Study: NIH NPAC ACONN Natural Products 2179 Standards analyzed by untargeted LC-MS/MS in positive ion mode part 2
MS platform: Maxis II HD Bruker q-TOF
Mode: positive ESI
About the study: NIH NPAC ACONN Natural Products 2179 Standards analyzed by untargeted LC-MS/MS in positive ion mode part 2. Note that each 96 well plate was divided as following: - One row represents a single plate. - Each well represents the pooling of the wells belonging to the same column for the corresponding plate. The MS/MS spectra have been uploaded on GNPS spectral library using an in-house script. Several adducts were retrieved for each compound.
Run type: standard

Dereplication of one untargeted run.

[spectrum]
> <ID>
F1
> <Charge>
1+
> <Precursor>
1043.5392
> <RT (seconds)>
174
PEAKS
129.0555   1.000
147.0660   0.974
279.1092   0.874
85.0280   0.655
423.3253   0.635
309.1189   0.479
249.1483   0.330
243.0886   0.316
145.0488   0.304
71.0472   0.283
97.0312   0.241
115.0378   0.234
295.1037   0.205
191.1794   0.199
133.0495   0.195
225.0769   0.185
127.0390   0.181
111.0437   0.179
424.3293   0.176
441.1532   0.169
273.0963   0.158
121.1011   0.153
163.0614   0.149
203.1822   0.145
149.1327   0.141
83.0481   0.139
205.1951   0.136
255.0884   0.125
[M+H]+ of C52H82O21: C=C1CCC2(C(=O)OC3OC(CO)C(O)C(O)C3O)CCC3(C)C(=CCC4C5(C)CCC(OC6OC(CO)C(OC7OC(C)C(O)C(O)C7O)C(OC7OCC(O)C(O)C7O)C6O)C(C)(C)C5CCC43C)C2C1, or an isomer much like it. Class: Prenol lipids. Estimated probability 0.92.
Structure candidates for C52H82O21 [M+H]+, most likely first: C=C1CCC2(C(=O)OC3OC(CO)C(O)C(O)C3O)CCC3(C)C(=CCC4C5(C)CCC(OC6OC(CO)C(OC7OC(C)C(O)C(O)C7O)C(OC7OCC(O)C(O)C7O)C6O)C(C)(C)C5CCC43C)C2C1 (49%); C=C1CCC2(C(=O)OC3OC(O)C(COC4OC(CO)C(O)C(O)C4O)C(O)C3O)CCC3(C)C(=CCC4C5(C)CCC(OC6OCC(O)C(O)C6OC6OC(C)C(O)C(O)C6O)C(C)(C)C5CCC43C)C2C1 (8%); C=C1CCC2(C(=O)OC3OC(CO)C(O)C(O)C3O)CCC3(C)C(=CCC4C5(C)CCC(OC6OCC(O)C(OC7OC(CO)C(O)C(O)C7OC7OC(C)C(O)C(O)C7O)C6O)C(C)(C)C5CCC43C)C2C1 (7%); not listed (36%)

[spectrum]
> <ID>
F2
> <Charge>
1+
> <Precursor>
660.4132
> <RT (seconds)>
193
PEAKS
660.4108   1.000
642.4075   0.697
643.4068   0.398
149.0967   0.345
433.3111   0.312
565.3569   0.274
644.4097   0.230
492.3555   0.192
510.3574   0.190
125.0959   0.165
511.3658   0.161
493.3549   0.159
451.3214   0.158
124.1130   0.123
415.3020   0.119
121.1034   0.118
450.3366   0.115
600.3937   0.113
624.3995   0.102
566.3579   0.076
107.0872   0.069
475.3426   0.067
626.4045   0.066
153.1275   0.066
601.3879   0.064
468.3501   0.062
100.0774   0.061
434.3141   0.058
Ion formula C37H58NO9+; adduct and structure open. Class: Steroids and steroid derivatives. Estimated probability 0.98.

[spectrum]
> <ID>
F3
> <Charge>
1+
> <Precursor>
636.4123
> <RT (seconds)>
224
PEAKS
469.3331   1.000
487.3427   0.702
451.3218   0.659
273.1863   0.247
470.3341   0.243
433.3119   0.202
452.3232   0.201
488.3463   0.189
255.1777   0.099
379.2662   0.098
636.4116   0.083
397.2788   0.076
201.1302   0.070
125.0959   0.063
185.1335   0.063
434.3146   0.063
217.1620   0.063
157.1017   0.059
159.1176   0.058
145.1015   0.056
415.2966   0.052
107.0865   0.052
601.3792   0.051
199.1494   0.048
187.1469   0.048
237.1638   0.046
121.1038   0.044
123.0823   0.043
Likely formula C35H54O9 ([M+NH4]+, ion C35H58NO9+). Estimated probability 0.91.

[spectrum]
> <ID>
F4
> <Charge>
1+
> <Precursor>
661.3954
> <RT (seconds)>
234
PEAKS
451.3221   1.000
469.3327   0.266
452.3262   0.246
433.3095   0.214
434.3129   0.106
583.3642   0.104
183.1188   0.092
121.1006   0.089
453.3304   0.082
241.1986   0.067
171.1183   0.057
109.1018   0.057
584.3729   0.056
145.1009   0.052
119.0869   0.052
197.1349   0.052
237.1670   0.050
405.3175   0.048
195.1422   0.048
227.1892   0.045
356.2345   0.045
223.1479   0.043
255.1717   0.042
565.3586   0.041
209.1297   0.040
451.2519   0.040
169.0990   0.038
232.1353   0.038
Ion formula C37H57O10+; adduct and structure open. Class: Steroids and steroid derivatives. Estimated probability 1.00.
Structure candidates for C37H56O10 [M+H]+, most likely first: Cimiracemoside J, C=C(C)C1OC23OC1CC(C)C2C1(C)C(OC(C)=O)CC24CC25CCC(OC2OCC(O)C(O)C2O)C(C)(C)C5CCC4C1(C)C3O (5%); CC(=O)OC(C)(C)C1OC23OC1CC(C)C2C1(C)CCC24CC25CCC(OC2OCC(O)C(O)C2O)C(C)(C)C5CC=C4C1(C)C3O (3%); 26-Deoxyactein, CC(=O)OC1CC23CC24CCC(OC2OCC(O)C(O)C2O)C(C)(C)C4CCC3C2(C)CC3OC4(CC(C)C3C12C)OCC1(C)OC14 (3%); not listed (89%)
